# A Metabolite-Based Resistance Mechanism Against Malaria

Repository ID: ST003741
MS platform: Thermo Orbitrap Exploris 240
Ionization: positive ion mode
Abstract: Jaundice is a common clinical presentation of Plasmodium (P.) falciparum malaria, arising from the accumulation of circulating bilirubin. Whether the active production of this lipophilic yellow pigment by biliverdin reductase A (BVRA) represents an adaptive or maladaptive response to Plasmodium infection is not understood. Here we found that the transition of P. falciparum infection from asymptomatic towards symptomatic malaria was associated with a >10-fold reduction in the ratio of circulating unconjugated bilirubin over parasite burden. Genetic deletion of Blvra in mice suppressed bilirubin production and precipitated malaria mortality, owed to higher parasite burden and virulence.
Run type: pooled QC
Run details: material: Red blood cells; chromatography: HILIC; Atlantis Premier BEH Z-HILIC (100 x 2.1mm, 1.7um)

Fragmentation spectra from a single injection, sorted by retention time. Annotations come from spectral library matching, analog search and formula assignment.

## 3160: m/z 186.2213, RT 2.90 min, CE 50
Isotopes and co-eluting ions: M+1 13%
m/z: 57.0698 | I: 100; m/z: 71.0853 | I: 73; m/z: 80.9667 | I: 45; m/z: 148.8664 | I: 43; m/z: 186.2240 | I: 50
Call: Composition C12H28N+; not identified further. (p = 1.00).
Assigned peaks: m/z 71.0853 C5H11+ loss of C7H17N | m/z 57.0698 C4H9+ loss of C8H19N

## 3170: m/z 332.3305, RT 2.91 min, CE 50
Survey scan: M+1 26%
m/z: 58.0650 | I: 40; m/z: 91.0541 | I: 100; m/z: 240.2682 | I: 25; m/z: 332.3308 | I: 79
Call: [M]+ of C23H42N: Benzyl-dimethyl-tetradecylammonium, CCCCCCCCCCCCCC[N+](C)(C)Cc1ccccc1, or an isomer much like it. (p = 0.97).
Assigned peaks: m/z 332.3308 precursor | m/z 240.2682 C16H34N+ loss of C7H8 | m/z 91.0541 C7H7+ | m/z 58.0650 C3H8N+
Chance of each structure for C23H42N [M]+: Benzyl-dimethyl-tetradecylammonium, CCCCCCCCCCCCCC[N+](C)(C)Cc1ccccc1: 97% | other: 3%

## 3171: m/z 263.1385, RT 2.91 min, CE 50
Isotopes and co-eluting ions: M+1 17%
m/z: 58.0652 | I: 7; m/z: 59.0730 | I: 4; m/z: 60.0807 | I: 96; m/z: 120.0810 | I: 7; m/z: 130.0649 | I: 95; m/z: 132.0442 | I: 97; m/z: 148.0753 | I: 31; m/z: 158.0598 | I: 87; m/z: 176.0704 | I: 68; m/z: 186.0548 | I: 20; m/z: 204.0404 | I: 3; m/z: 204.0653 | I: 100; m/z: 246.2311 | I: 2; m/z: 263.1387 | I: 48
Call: Composition C14H19N2O3+; not identified further. (p = 1.00).
Assigned peaks: m/z 263.1387 precursor | m/z 204.0653 C11H10NO3+ loss of C3H9N | m/z 186.0548 C11H8NO2+ loss of C3H11NO | m/z 176.0704 C10H10NO2+ loss of C4H9NO | m/z 158.0598 C10H8NO+ loss of C4H11NO2 | m/z 148.0753 C9H10NO+ loss of C5H9NO2 | m/z 132.0442 C8H6NO+ loss of C6H13NO2 | m/z 130.0649 C9H8N+ loss of C5H11NO3 | m/z 120.0810 C8H10N+ loss of C6H9NO3 | m/z 60.0807 C3H10N+ | m/z 58.0652 C3H8N+

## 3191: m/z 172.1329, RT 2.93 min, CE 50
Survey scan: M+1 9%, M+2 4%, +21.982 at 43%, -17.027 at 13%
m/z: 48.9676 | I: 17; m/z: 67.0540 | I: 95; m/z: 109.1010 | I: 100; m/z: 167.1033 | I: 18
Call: Composition C9H18NO2+; not identified further. (p = 0.99).
Assigned peaks: m/z 109.1010 C8H13+ loss of CH5NO2 | m/z 67.0540 C5H7+ loss of C4H11NO2

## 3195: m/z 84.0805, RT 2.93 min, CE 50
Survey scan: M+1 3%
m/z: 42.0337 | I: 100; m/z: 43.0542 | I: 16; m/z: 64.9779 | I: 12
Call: Composition C5H10N+; not identified further. May be an in-source fragment. (p = 1.00).
Assigned peaks: m/z 43.0542 C3H7+ loss of C2H3N | m/z 42.0337 C2H4N+ loss of C3H6

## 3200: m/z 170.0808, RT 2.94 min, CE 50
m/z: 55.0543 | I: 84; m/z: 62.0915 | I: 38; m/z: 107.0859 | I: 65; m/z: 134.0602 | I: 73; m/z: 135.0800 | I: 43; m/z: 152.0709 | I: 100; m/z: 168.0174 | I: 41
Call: C8H12NO3+; most likely C8H11NO3 as [M+H]+. No structure assigned. (p = 0.95).
Assigned peaks: m/z 152.0709 C8H10NO2+ loss of H2O | m/z 134.0602 C8H8NO+ loss of 2 H2O | m/z 55.0543 C4H7+ loss of C4H5NO3
Chance of each structure for C8H11NO3 [M+H]+: pyridoxine, Cc1ncc(CO)c(CO)c1O: 20% | Norepinephrine, NCC(O)c1ccc(O)c(O)c1: 4% | 7-(hydroxymethyl)-2,3-dihydro-1H-pyrrolizine-1,2-diol, OCc1ccn2c1C(O)C(O)C2: 4% | other: 72%

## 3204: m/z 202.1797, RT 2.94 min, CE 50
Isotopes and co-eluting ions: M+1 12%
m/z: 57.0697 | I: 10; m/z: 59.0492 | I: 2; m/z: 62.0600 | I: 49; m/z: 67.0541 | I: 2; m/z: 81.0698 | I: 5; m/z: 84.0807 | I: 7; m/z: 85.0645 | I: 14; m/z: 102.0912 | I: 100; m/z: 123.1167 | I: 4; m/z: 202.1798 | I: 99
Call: 4-Hydroxy-1-(2-hydroxyethyl)-2,2,6,6-tetramethylpiperidine, C11H23NO2, [M+H]+, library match (level 2). SMILES CC1(C)CC(O)CC(C)(C)N1CCO.
Assigned peaks: m/z 202.1798 precursor | m/z 123.1167 C9H15+ loss of C2H9NO2 | m/z 102.0912 C5H12NO+ loss of C6H12O | m/z 85.0645 C5H9O+ loss of C6H15NO | m/z 84.0807 C5H10N+ tetrahydropyridinium (piperidine type) | m/z 81.0698 C6H9+ loss of C5H15NO2 | m/z 67.0541 C5H7+ loss of C6H17NO2 | m/z 62.0600 C2H8NO+ loss of C9H16O | m/z 59.0492 C3H7O+ loss of C8H17NO | m/z 57.0697 C4H9+ loss of C7H15NO2

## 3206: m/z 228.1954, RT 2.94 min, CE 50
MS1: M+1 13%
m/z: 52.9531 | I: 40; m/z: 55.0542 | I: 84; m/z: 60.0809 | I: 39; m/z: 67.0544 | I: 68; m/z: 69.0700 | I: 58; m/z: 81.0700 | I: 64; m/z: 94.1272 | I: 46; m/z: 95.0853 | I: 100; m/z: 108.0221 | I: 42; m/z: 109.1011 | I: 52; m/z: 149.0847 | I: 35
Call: Composition C13H26NO2+; not identified further. (p = 1.00).
Assigned peaks: m/z 109.1011 C8H13+ loss of C5H13NO2 | m/z 95.0853 C7H11+ loss of C6H15NO2 | m/z 81.0700 C6H9+ loss of C7H17NO2 | m/z 69.0700 C5H9+ loss of C8H17NO2 | m/z 67.0544 C5H7+ loss of C8H19NO2 | m/z 60.0809 C3H10N+ loss of C10H16O2 | m/z 55.0542 C4H7+ loss of C9H19NO2

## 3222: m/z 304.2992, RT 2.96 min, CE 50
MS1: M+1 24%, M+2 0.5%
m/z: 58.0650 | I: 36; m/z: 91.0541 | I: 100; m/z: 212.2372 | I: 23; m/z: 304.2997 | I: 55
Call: [M]+ of C21H38N: Benzododecinium, CCCCCCCCCCCC[N+](C)(C)Cc1ccccc1, or an isomer much like it. Likely class: Benzene and substituted derivatives. (p = 0.97).
Assigned peaks: m/z 304.2997 precursor | m/z 212.2372 C14H30N+ loss of C7H8 | m/z 91.0541 C7H7+ | m/z 58.0650 C3H8N+
Chance of each structure for C21H38N [M]+: Benzododecinium, CCCCCCCCCCCC[N+](C)(C)Cc1ccccc1: 97% | other: 3%

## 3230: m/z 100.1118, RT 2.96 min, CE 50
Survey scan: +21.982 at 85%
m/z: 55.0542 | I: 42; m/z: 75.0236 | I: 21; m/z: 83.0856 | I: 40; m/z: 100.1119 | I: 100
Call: Composition C6H14N+; not identified further. (p = 1.00).
Assigned peaks: m/z 100.1119 precursor | m/z 83.0856 C6H11+ loss of NH3 | m/z 55.0542 C4H7+ loss of C2H7N

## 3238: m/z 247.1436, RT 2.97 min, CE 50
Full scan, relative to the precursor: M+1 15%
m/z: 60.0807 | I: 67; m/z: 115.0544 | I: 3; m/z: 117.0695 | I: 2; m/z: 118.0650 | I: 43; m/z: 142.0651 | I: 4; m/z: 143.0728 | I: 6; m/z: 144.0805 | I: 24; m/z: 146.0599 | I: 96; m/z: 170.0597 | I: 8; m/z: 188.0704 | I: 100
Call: [M+H]+ of Hypaphorine (C14H18N2O2); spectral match. C[N+](C)(C)C(Cc1c[nH]c2ccccc12)C(=O)[O-].
Assigned peaks: m/z 188.0704 C11H10NO2+ loss of C3H9N | m/z 170.0597 C11H8NO+ loss of C3H11NO | m/z 146.0599 C9H8NO+ loss of C5H11NO | m/z 144.0805 C10H10N+ loss of C4H9NO2 | m/z 142.0651 C10H8N+ loss of C4H11NO2 | m/z 118.0650 C8H8N+ (*c1c[nH]c2ccccc12) | m/z 117.0695 C9H9+ loss of C5H10N2O2 | m/z 115.0544 C9H7+ loss of C5H12N2O2 | m/z 60.0807 C3H10N+ protonated trimethylamine

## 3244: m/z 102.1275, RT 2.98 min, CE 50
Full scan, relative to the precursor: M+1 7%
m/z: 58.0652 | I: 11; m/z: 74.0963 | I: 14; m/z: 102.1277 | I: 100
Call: C6H16N+; most likely C6H15N as [M+H]+. No structure assigned. (p = 0.91).
Assigned peaks: m/z 102.1277 precursor | m/z 74.0963 C4H12N+ loss of C2H4 | m/z 58.0652 C3H8N+ loss of C3H8
Chance of each structure for C6H15N [M+H]+: Triethylamine, CCN(CC)CC: 45% | other: 55%

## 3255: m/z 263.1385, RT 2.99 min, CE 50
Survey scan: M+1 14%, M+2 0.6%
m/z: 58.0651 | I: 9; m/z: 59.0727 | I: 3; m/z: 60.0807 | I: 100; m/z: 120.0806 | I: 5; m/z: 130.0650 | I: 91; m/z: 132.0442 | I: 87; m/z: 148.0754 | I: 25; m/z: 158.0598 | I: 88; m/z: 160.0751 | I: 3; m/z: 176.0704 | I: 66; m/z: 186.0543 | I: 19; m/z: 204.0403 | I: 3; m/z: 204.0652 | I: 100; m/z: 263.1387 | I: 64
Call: Composition C14H19N2O3+; not identified further. (p = 1.00).
Assigned peaks: m/z 263.1387 precursor | m/z 204.0652 C11H10NO3+ loss of C3H9N | m/z 186.0543 C11H8NO2+ loss of C3H11NO | m/z 176.0704 C10H10NO2+ loss of C4H9NO | m/z 158.0598 C10H8NO+ loss of C4H11NO2 | m/z 148.0754 C9H10NO+ loss of C5H9NO2 | m/z 132.0442 C8H6NO+ loss of C6H13NO2 | m/z 130.0650 C9H8N+ loss of C5H11NO3 | m/z 120.0806 C8H10N+ loss of C6H9NO3 | m/z 60.0807 C3H10N+ | m/z 58.0651 C3H8N+

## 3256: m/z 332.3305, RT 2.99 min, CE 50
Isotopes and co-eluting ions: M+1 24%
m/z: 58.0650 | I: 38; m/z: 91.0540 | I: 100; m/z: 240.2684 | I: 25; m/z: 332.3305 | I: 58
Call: [M]+ of C23H42N: Benzyl-dimethyl-tetradecylammonium, CCCCCCCCCCCCCC[N+](C)(C)Cc1ccccc1, or an isomer much like it. (p = 0.97).
Assigned peaks: m/z 332.3305 precursor | m/z 240.2684 C16H34N+ loss of C7H8 | m/z 91.0540 C7H7+ | m/z 58.0650 C3H8N+
Chance of each structure for C23H42N [M]+: Benzyl-dimethyl-tetradecylammonium, CCCCCCCCCCCCCC[N+](C)(C)Cc1ccccc1: 97% | other: 3%

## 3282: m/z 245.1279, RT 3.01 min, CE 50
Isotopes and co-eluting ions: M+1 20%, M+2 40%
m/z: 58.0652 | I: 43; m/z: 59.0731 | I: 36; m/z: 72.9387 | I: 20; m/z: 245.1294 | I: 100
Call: Composition C14H17N2O2+; not identified further. (p = 0.93).
Assigned peaks: m/z 245.1294 precursor | m/z 58.0652 C3H8N+ loss of C11H9NO2

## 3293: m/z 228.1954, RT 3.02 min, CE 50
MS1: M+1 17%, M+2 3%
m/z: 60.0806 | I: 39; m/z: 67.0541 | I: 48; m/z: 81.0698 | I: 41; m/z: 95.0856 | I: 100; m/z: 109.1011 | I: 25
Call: Composition C13H26NO2+; not identified further. (p = 0.99).
Assigned peaks: m/z 109.1011 C8H13+ loss of C5H13NO2 | m/z 95.0856 C7H11+ loss of C6H15NO2 | m/z 81.0698 C6H9+ loss of C7H17NO2 | m/z 67.0541 C5H7+ loss of C8H19NO2 | m/z 60.0806 C3H10N+ loss of C10H16O2

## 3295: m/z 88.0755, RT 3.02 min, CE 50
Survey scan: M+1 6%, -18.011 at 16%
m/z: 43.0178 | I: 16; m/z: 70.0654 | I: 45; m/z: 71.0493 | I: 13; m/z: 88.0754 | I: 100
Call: C4H10NO+; most likely C4H9NO as [M+H]+. No structure assigned. (p = 0.95).
Assigned peaks: m/z 88.0754 precursor | m/z 71.0493 C4H7O+ loss of NH3 | m/z 70.0654 C4H8N+ loss of H2O | m/z 43.0178 C2H3O+ loss of C2H7N
Chance of each structure for C4H9NO [M+H]+: 3-aminobutan-2-one, CC(=O)C(C)N: 12% | 4-iminobutan-2-ol, CC(O)CC=N: 3% | other: 85%

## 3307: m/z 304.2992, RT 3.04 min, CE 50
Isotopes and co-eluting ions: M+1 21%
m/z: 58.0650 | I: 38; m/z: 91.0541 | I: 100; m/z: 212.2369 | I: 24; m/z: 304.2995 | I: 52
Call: [M]+ of C21H38N: Benzododecinium, CCCCCCCCCCCC[N+](C)(C)Cc1ccccc1, or an isomer much like it. (p = 0.97).
Assigned peaks: m/z 304.2995 precursor | m/z 212.2369 C14H30N+ loss of C7H8 | m/z 91.0541 C7H7+ | m/z 58.0650 C3H8N+
Chance of each structure for C21H38N [M]+: Benzododecinium, CCCCCCCCCCCC[N+](C)(C)Cc1ccccc1: 97% | other: 3%

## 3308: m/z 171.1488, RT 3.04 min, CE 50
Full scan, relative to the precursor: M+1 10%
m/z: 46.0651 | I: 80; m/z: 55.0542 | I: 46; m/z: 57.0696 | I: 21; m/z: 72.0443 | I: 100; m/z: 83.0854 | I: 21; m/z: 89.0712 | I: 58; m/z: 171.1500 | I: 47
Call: 3-Cyclohexyl-1,1-dimethylurea, CN(C)C(=O)NC1CCCCC1; C9H18N2O, [M+H]+. No standard was run. (p = 0.92).
Assigned peaks: m/z 171.1500 precursor | m/z 89.0712 C3H9N2O+ loss of C6H10 | m/z 83.0854 C6H11+ (*C1CCCCC1) | m/z 72.0443 C3H6NO+ loss of C6H13N | m/z 57.0696 C4H9+ loss of C5H10N2O | m/z 55.0542 C4H7+ loss of C5H12N2O | m/z 46.0651 C2H8N+ loss of C7H11NO
Chance of each structure for C9H18N2O [M+H]+: 3-Cyclohexyl-1,1-dimethylurea, CN(C)C(=O)NC1CCCCC1: 92% | other: 8%

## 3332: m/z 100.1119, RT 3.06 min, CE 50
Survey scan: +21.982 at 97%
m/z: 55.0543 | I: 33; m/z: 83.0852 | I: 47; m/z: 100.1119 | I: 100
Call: Composition C6H14N+; not identified further. (p = 1.00).
Assigned peaks: m/z 100.1119 precursor | m/z 83.0852 C6H11+ loss of NH3 | m/z 55.0543 C4H7+ loss of C2H7N

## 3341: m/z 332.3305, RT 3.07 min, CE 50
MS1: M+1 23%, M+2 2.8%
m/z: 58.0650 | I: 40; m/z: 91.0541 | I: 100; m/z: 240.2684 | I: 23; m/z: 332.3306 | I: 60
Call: [M]+ of C23H42N: Benzyl-dimethyl-tetradecylammonium, CCCCCCCCCCCCCC[N+](C)(C)Cc1ccccc1, or an isomer much like it. (p = 0.97).
Assigned peaks: m/z 332.3306 precursor | m/z 240.2684 C16H34N+ loss of C7H8 | m/z 91.0541 C7H7+ | m/z 58.0650 C3H8N+
Chance of each structure for C23H42N [M]+: Benzyl-dimethyl-tetradecylammonium, CCCCCCCCCCCCCC[N+](C)(C)Cc1ccccc1: 97% | other: 3%

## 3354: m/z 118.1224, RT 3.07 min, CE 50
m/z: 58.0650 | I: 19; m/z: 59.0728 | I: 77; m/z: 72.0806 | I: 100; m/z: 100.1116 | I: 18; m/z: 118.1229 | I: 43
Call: Composition C6H16NO+; not identified further. (p = 1.00).
Assigned peaks: m/z 118.1229 precursor | m/z 100.1116 C6H14N+ loss of H2O | m/z 72.0806 C4H10N+ loss of C2H6O | m/z 58.0650 C3H8N+ loss of C3H8O
Chance of each structure for C6H16NO [M]+: 2-methylcholine, CC(O)C[N+](C)(C)C: 10% | other: 90%

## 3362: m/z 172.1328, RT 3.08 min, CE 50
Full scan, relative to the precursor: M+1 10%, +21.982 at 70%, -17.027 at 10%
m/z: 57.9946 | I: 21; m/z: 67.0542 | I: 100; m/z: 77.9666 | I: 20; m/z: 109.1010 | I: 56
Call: Composition C9H18NO2+; not identified further. (p = 0.99).
Assigned peaks: m/z 109.1010 C8H13+ loss of CH5NO2 | m/z 67.0542 C5H7+ loss of C4H11NO2

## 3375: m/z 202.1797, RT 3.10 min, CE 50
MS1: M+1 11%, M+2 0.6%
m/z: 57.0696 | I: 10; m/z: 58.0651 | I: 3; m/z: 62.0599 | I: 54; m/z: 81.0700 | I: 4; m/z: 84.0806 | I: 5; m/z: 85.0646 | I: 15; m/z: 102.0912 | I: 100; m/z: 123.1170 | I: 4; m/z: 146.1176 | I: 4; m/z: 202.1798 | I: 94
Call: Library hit: 4-Hydroxy-1-(2-hydroxyethyl)-2,2,6,6-tetramethylpiperidine; C11H23NO2; [M+H]+; CC1(C)CC(O)CC(C)(C)N1CCO.
Assigned peaks: m/z 202.1798 precursor | m/z 146.1176 C7H16NO2+ loss of C4H8 | m/z 123.1170 C9H15+ loss of C2H9NO2 | m/z 102.0912 C5H12NO+ loss of C6H12O | m/z 85.0646 C5H9O+ loss of C6H15NO | m/z 84.0806 C5H10N+ tetrahydropyridinium (piperidine type) | m/z 81.0700 C6H9+ loss of C5H15NO2 | m/z 62.0599 C2H8NO+ loss of C9H16O | m/z 58.0651 C3H8N+ loss of C8H16O2 | m/z 57.0696 C4H9+ loss of C7H15NO2

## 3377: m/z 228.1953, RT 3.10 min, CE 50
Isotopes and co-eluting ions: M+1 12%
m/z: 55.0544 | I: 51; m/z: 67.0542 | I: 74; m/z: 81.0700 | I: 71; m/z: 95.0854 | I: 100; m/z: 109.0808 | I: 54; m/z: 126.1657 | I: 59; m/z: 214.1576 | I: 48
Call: Composition C13H26NO2+; not identified further. (p = 1.00).
Assigned peaks: m/z 95.0854 C7H11+ loss of C6H15NO2 | m/z 81.0700 C6H9+ loss of C7H17NO2 | m/z 67.0542 C5H7+ loss of C8H19NO2 | m/z 55.0544 C4H7+ loss of C9H19NO2

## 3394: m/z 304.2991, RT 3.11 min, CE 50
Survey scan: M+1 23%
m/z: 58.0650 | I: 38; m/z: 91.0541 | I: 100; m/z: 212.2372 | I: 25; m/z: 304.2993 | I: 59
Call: [M]+ of C21H38N: Benzododecinium, CCCCCCCCCCCC[N+](C)(C)Cc1ccccc1, or an isomer much like it. Likely class: Benzene and substituted derivatives. (p = 0.97).
Assigned peaks: m/z 304.2993 precursor | m/z 212.2372 C14H30N+ loss of C7H8 | m/z 91.0541 C7H7+ | m/z 58.0650 C3H8N+
Chance of each structure for C21H38N [M]+: Benzododecinium, CCCCCCCCCCCC[N+](C)(C)Cc1ccccc1: 97% | other: 3%

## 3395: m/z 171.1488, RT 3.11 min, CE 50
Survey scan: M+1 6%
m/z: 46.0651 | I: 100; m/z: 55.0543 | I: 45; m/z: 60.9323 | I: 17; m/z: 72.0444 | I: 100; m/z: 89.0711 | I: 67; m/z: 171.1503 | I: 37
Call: C9H19N2O+; most likely C9H18N2O as [M+H]+. No structure assigned. Likely class: Organic carbonic acids and derivatives. (p = 0.99).
Assigned peaks: m/z 171.1503 precursor | m/z 89.0711 C3H9N2O+ loss of C6H10 | m/z 72.0444 C3H6NO+ loss of C6H13N | m/z 55.0543 C4H7+ loss of C5H12N2O | m/z 46.0651 C2H8N+ loss of C7H11NO
Chance of each structure for C9H18N2O [M+H]+: 3-Cyclohexyl-1,1-dimethylurea, CN(C)C(=O)NC1CCCCC1: 19% | other: 81%

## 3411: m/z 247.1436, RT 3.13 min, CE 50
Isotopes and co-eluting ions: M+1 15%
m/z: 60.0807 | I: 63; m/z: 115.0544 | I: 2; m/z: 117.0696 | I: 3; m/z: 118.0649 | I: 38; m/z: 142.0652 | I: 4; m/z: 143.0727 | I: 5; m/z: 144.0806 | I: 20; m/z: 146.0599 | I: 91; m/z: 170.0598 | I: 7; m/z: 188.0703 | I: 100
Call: C14H18N2O2, seen as [M+H]+. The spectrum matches Hypaphorine, C[N+](C)(C)C(Cc1c[nH]c2ccccc12)C(=O)[O-] (MSI level 2).
Assigned peaks: m/z 188.0703 C11H10NO2+ loss of C3H9N | m/z 170.0598 C11H8NO+ loss of C3H11NO | m/z 146.0599 C9H8NO+ loss of C5H11NO | m/z 144.0806 C10H10N+ loss of C4H9NO2 | m/z 142.0652 C10H8N+ loss of C4H11NO2 | m/z 118.0649 C8H8N+ (*c1c[nH]c2ccccc12) | m/z 117.0696 C9H9+ loss of C5H10N2O2 | m/z 115.0544 C9H7+ loss of C5H12N2O2 | m/z 60.0807 C3H10N+ protonated trimethylamine

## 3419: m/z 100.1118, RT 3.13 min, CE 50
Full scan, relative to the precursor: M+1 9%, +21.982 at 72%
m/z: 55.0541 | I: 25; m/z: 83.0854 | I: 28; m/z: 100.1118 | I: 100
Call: Composition C6H14N+; not identified further. (p = 1.00).
Assigned peaks: m/z 100.1118 precursor | m/z 83.0854 C6H11+ loss of NH3 | m/z 55.0541 C4H7+ loss of C2H7N

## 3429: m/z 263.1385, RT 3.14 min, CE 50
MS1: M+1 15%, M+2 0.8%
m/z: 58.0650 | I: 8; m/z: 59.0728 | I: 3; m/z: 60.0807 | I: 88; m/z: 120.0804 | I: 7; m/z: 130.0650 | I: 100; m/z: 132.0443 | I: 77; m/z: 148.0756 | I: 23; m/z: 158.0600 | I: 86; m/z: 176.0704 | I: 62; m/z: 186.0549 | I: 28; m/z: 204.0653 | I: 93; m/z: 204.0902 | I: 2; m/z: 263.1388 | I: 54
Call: Composition C14H19N2O3+; not identified further. (p = 1.00).
Assigned peaks: m/z 263.1388 precursor | m/z 204.0653 C11H10NO3+ loss of C3H9N | m/z 186.0549 C11H8NO2+ loss of C3H11NO | m/z 176.0704 C10H10NO2+ loss of C4H9NO | m/z 158.0600 C10H8NO+ loss of C4H11NO2 | m/z 148.0756 C9H10NO+ loss of C5H9NO2 | m/z 132.0443 C8H6NO+ loss of C6H13NO2 | m/z 130.0650 C9H8N+ loss of C5H11NO3 | m/z 120.0804 C8H10N+ loss of C6H9NO3 | m/z 60.0807 C3H10N+ | m/z 58.0650 C3H8N+

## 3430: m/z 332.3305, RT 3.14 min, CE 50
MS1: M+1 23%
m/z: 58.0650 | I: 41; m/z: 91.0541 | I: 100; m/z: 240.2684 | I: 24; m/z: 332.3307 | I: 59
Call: [M]+ of C23H42N: Benzyl-dimethyl-tetradecylammonium, CCCCCCCCCCCCCC[N+](C)(C)Cc1ccccc1, or an isomer much like it. Likely class: Benzene and substituted derivatives. (p = 0.97).
Assigned peaks: m/z 332.3307 precursor | m/z 240.2684 C16H34N+ loss of C7H8 | m/z 91.0541 C7H7+ | m/z 58.0650 C3H8N+
Chance of each structure for C23H42N [M]+: Benzyl-dimethyl-tetradecylammonium, CCCCCCCCCCCCCC[N+](C)(C)Cc1ccccc1: 97% | other: 3%

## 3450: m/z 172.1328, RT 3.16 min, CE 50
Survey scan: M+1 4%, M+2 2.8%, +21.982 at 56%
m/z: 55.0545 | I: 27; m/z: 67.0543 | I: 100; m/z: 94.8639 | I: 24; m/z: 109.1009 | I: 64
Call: Composition C9H18NO2+; not identified further. (p = 1.00).
Assigned peaks: m/z 109.1009 C8H13+ loss of CH5NO2 | m/z 67.0543 C5H7+ loss of C4H11NO2 | m/z 55.0545 C4H7+ loss of C5H11NO2

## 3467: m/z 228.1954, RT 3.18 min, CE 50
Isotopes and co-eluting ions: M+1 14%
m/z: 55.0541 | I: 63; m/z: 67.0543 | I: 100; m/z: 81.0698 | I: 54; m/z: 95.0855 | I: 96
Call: Composition C13H26NO2+; not identified further. (p = 1.00).
Assigned peaks: m/z 95.0855 C7H11+ loss of C6H15NO2 | m/z 81.0698 C6H9+ loss of C7H17NO2 | m/z 67.0543 C5H7+ loss of C8H19NO2 | m/z 55.0541 C4H7+ loss of C9H19NO2
